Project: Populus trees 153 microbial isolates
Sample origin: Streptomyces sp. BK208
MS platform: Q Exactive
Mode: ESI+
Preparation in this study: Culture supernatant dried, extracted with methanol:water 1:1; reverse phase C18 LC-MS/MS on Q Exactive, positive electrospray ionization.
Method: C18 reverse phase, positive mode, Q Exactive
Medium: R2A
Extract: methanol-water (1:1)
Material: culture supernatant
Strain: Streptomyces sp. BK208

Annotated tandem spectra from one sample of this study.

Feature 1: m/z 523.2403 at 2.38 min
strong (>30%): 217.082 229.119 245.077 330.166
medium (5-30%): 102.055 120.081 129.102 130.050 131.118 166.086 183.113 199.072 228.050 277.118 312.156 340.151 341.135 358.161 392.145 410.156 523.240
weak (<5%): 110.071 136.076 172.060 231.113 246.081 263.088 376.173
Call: Likely formula C24H34N4O9 ([M+H]+, ion C24H35N4O9+). Confidence 1.00.
Peak assignments: 523.240 = C24H35N4O9+ (precursor) | 410.156 = C18H24N3O8+ | 392.145 = C18H22N3O7+ | 358.161 = C15H24N3O7+ | 341.135 = C15H21N2O7+ | 340.151 = C15H22N3O6+ | 330.166 = C14H24N3O6+ | 312.156 = C14H22N3O5+ | 277.118 = C14H17N2O4+ | 245.077 = C9H13N2O6+ | 231.113 = C13H15N2O2+ | 229.119 = C10H17N2O4+ | 228.050 = C9H10NO6+ | 217.082 = C8H13N2O5+ | 199.072 = C8H11N2O4+ | 183.113 = C9H15N2O2+ | 172.060 = C7H10NO4+ | 166.086 = C9H12NO2+ | 131.118 = C6H15N2O+ | 130.050 = C5H8NO3+ | 129.102 = C6H13N2O+ | 120.081 = C8H10N+ | 110.071 = C5H8N3+ | 102.055 = C4H8NO2+

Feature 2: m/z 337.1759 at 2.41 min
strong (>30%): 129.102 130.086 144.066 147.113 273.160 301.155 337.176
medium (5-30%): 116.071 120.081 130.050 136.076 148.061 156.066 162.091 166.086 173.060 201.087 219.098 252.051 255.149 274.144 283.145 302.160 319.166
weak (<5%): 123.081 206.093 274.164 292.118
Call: Likely formula C17H24N2O5 ([M+H]+, ion C17H25N2O5+). Likely class: Carboxylic acids and derivatives. Confidence 0.79.
Peak assignments: 337.176 = C17H25N2O5+ (precursor) | 319.166 = C17H23N2O4+ (H2O lost) | 301.155 = C17H21N2O3+ (2 H2O lost) | 292.118 = C15H18NO5+ (C2H7N lost) | 283.145 = C17H19N2O2+ (3 H2O lost) | 274.144 = C16H20NO3+ (CH5NO2 lost) | 273.160 = C16H21N2O2+ (CH2O2 + H2O lost) | 255.149 = C16H19N2O+ (CH6O4 lost) | 219.098 = C8H15N2O5+ | 201.087 = C8H13N2O4+ | 173.060 = C11H9O2+ | 166.086 = C9H12NO2+ | 162.091 = C10H12NO+ | 156.066 = C7H10NO3+ | 148.061 = C5H10NO4+ | 147.113 = C6H15N2O2+ | 144.066 = C6H10NO3+ | 136.076 = C8H10NO+ | 130.086 = C6H12NO2+ | 130.050 = C5H8NO3+ | 129.102 = C6H13N2O+ | 123.081 = C8H11O+ | 120.081 = C8H10N+ | 116.071 = C5H10NO2+

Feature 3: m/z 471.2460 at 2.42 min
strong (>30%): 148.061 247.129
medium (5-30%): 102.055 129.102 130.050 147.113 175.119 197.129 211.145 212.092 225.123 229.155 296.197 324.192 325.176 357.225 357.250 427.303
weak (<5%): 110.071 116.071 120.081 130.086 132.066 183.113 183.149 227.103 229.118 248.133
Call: Likely formula C21H34N4O8 ([M+H]+, ion C21H35N4O8+). Likely class: Polypeptides. Confidence 0.94.
Peak assignments: 357.250 = C17H33N4O4+ | 325.176 = C16H25N2O5+ | 324.192 = C16H26N3O4+ | 296.197 = C15H26N3O3+ | 247.129 = C10H19N2O5+ | 229.155 = C11H21N2O3+ | 229.118 = C10H17N2O4+ | 227.103 = C10H15N2O4+ | 225.123 = C11H17N2O3+ | 212.092 = C10H14NO4+ | 211.145 = C11H19N2O2+ | 197.129 = C10H17N2O2+ | 175.119 = C6H15N4O2+ | 148.061 = C5H10NO4+ | 147.113 = C6H15N2O2+ | 132.066 = C5H10NO3+ | 130.050 = C5H8NO3+ | 129.102 = C6H13N2O+ | 102.055 = C4H8NO2+

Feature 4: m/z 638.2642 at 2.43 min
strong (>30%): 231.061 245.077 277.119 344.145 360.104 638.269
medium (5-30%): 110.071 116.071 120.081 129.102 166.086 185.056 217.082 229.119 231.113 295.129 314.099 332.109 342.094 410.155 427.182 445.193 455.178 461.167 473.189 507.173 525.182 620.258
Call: Likely formula C28H39N5O12 ([M+H]+, ion C28H40N5O12+). Likely class: Carboxylic acids and derivatives. Confidence 1.00.
Peak assignments: 638.269 = C28H40N5O12+ (precursor) | 620.258 = C28H38N5O11+ (H2O lost) | 525.182 = C22H29N4O11+ | 507.173 = C22H27N4O10+ | 473.189 = C19H29N4O10+ | 455.178 = C19H27N4O9+ | 445.193 = C18H29N4O9+ | 410.155 = C18H24N3O8+ | 360.104 = C13H18N3O9+ | 344.145 = C14H22N3O7+ | 342.094 = C13H16N3O8+ | 332.109 = C12H18N3O8+ | 314.099 = C12H16N3O7+ | 295.129 = C14H19N2O5+ | 277.119 = C14H17N2O4+ | 245.077 = C9H13N2O6+ | 231.113 = C13H15N2O2+ | 231.061 = C8H11N2O6+ | 229.119 = C10H17N2O4+ | 217.082 = C8H13N2O5+ | 185.056 = C7H9N2O4+ | 166.086 = C9H12NO2+ | 129.102 = C6H13N2O+ | 120.081 = C8H10N+ | 116.071 = C5H10NO2+ | 110.071 = C5H8N3+

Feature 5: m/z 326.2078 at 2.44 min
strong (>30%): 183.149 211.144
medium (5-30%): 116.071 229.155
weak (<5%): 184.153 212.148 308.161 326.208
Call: Likely formula C16H27N3O4 ([M+H]+, ion C16H28N3O4+). Confidence 0.99.
Peak assignments: 326.208 = C16H28N3O4+ (precursor) | 229.155 = C11H21N2O3+ (C5H7NO lost) | 211.144 = C11H19N2O2+ | 183.149 = C10H19N2O+ | 116.071 = C5H10NO2+
Candidates for C16H27N3O4 [M+H]+, with the chance of each: 0.47 Pro-Ile-Pro, CCC(C)C(NC(=O)C1CCCN1)C(=O)N1CCCC1C(=O)O | 0.14 Pro-Leu-Pro, CC(C)CC(NC(=O)C1CCCN1)C(=O)N1CCCC1C(=O)O | 0.39 other

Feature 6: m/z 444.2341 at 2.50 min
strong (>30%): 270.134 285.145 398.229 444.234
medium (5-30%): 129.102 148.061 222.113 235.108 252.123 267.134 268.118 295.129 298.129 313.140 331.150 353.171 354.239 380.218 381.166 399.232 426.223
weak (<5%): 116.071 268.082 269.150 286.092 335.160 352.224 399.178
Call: Likely formula C20H33N3O8 ([M+H]+, ion C20H34N3O8+). Likely class: Carboxylic acids and derivatives. Confidence 0.93.
Peak assignments: 444.234 = C20H34N3O8+ (precursor) | 426.223 = C20H32N3O7+ (H2O lost) | 399.178 = C18H27N2O8+ (C2H7N lost) | 398.229 = C19H32N3O6+ (CH2O2 lost) | 381.166 = C18H25N2O7+ (C2H9NO lost) | 380.218 = C19H30N3O5+ (CH2O2 + H2O lost) | 354.239 = C18H32N3O4+ (C2H2O4 lost) | 353.171 = C17H25N2O6+ (C3H9NO2 lost) | 352.224 = C18H30N3O4+ (C2H4O4 lost) | 335.160 = C17H23N2O5+ | 331.150 = C14H23N2O7+ | 313.140 = C14H21N2O6+ | 298.129 = C14H20NO6+ | 295.129 = C14H19N2O5+ | 286.092 = C12H16NO7+ | 285.145 = C13H21N2O5+ | 270.134 = C13H20NO5+ | 269.150 = C13H21N2O4+ | 268.118 = C13H18NO5+ | 268.082 = C12H14NO6+ | 267.134 = C13H19N2O4+ | 252.123 = C13H18NO4+ | 235.108 = C12H15N2O3+ | 222.113 = C12H16NO3+ | 148.061 = C5H10NO4+ | 129.102 = C6H13N2O+ | 116.071 = C5H10NO2+

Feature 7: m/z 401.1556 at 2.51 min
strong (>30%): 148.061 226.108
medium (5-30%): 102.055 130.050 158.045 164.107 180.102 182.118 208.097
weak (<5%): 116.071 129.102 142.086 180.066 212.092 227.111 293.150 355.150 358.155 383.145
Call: Likely formula C17H24N2O9 ([M+H]+, ion C17H25N2O9+). Confidence 0.86.
Peak assignments: 355.150 = C16H23N2O7+ (CH2O2 lost) | 226.108 = C11H16NO4+ | 212.092 = C10H14NO4+ | 208.097 = C11H14NO3+ | 182.118 = C10H16NO2+ | 180.102 = C10H14NO2+ | 164.107 = C10H14NO+ | 158.045 = C6H8NO4+ | 148.061 = C5H10NO4+ | 130.050 = C5H8NO3+ | 102.055 = C4H8NO2+

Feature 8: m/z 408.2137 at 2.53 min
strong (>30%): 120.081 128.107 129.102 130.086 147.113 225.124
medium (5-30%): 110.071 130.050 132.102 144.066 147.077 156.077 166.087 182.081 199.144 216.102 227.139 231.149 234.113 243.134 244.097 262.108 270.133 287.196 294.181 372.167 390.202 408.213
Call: Likely formula C20H29N3O6 ([M+H]+, ion C20H30N3O6+). Confidence 0.94.
Peak assignments: 408.213 = C20H30N3O6+ (precursor) | 390.202 = C20H28N3O5+ (H2O lost) | 294.181 = C15H24N3O3+ | 287.196 = C14H27N2O4+ | 270.133 = C13H20NO5+ | 262.108 = C14H16NO4+ | 244.097 = C14H14NO3+ | 243.134 = C11H19N2O4+ | 234.113 = C13H16NO3+ | 231.149 = C14H19N2O+ | 227.139 = C11H19N2O3+ | 225.124 = C11H17N2O3+ | 216.102 = C13H14NO2+ | 199.144 = C10H19N2O2+ | 182.081 = C9H12NO3+ | 166.087 = C9H12NO2+ | 156.077 = C6H10N3O2+ | 147.113 = C6H15N2O2+ | 147.077 = C5H11N2O3+ | 144.066 = C6H10NO3+ | 132.102 = C6H14NO2+ | 130.086 = C6H12NO2+ | 130.050 = C5H8NO3+ | 129.102 = C6H13N2O+ | 128.107 = C7H14NO+ | 120.081 = C8H10N+ | 110.071 = C5H8N3+

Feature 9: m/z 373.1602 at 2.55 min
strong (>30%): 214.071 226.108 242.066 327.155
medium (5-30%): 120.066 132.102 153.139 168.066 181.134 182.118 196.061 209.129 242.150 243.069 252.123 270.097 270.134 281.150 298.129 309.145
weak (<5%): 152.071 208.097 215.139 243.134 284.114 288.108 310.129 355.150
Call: Likely formula C16H24N2O8 ([M+H]+, ion C16H25N2O8+). Likely class: Carboxylic acids and derivatives. Confidence 0.93.
Peak assignments: 327.155 = C15H23N2O6+ (CH2O2 lost) | 309.145 = C15H21N2O5+ (CH2O2 + H2O lost) | 298.129 = C14H20NO6+ (C2H5NO2 lost) | 288.108 = C12H18NO7+ (C4H7NO lost) | 281.150 = C14H21N2O4+ (C2H4O4 lost) | 270.134 = C13H20NO5+ | 270.097 = C12H16NO6+ | 252.123 = C13H18NO4+ | 243.134 = C11H19N2O4+ | 242.066 = C10H12NO6+ | 226.108 = C11H16NO4+ | 214.071 = C9H12NO5+ | 209.129 = C11H17N2O2+ | 208.097 = C11H14NO3+ | 196.061 = C9H10NO4+ | 182.118 = C10H16NO2+ | 181.134 = C10H17N2O+ | 168.066 = C8H10NO3+ | 153.139 = C9H17N2+ | 132.102 = C6H14NO2+ | 120.066 = C4H10NO3+

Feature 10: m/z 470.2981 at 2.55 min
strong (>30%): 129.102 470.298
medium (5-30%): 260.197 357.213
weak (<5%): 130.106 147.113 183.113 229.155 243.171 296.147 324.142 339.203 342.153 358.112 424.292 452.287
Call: Ion formula C22H40N5O6+; adduct and structure open. Confidence 0.91.
Peak assignments: 470.298 = C22H40N5O6+ (precursor) | 452.287 = C22H38N5O5+ (H2O lost) | 357.213 = C16H29N4O5+ | 339.203 = C16H27N4O4+ | 260.197 = C12H26N3O3+ | 129.102 = C6H13N2O+

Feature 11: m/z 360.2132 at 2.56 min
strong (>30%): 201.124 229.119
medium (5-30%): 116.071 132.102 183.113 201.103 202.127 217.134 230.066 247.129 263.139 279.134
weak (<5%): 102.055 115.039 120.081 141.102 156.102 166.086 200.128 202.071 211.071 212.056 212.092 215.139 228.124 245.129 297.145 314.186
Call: Likely formula C16H29N3O6 ([M+H]+, ion C16H30N3O6+). Confidence 0.95.
Peak assignments: 279.134 = C14H19N2O4+ (C2H11NO2 lost) | 263.139 = C14H19N2O3+ (C2H11NO3 lost) | 247.129 = C10H19N2O5+ | 230.066 = C9H12NO6+ | 229.119 = C10H17N2O4+ | 217.134 = C13H17N2O+ | 201.124 = C9H17N2O3+ | 200.128 = C10H18NO3+ | 183.113 = C9H15N2O2+ | 132.102 = C6H14NO2+ | 116.071 = C5H10NO2+

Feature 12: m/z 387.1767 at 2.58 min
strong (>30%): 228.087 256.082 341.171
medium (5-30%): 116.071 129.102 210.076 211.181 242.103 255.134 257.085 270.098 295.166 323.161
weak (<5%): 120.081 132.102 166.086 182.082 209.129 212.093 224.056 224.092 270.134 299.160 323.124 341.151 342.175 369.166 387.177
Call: Likely formula C17H26N2O8 ([M+H]+, ion C17H27N2O8+). Likely class: Carboxylic acids and derivatives. Confidence 0.94.
Peak assignments: 387.177 = C17H27N2O8+ (precursor) | 341.171 = C16H25N2O6+ (CH2O2 lost) | 323.161 = C16H23N2O5+ (CH2O2 + H2O lost) | 323.124 = C15H19N2O6+ (C2H8O2 lost) | 299.160 = C14H23N2O5+ (C3H4O3 lost) | 295.166 = C15H23N2O4+ (C2H4O4 lost) | 270.134 = C13H20NO5+ | 270.098 = C12H16NO6+ | 256.082 = C11H14NO6+ | 255.134 = C12H19N2O4+ | 242.103 = C11H16NO5+ | 228.087 = C10H14NO5+ | 224.092 = C11H14NO4+ | 211.181 = C12H23N2O+ | 210.076 = C10H12NO4+ | 209.129 = C11H17N2O2+ | 182.082 = C9H12NO3+ | 132.102 = C6H14NO2+ | 129.102 = C6H13N2O+ | 116.071 = C5H10NO2+
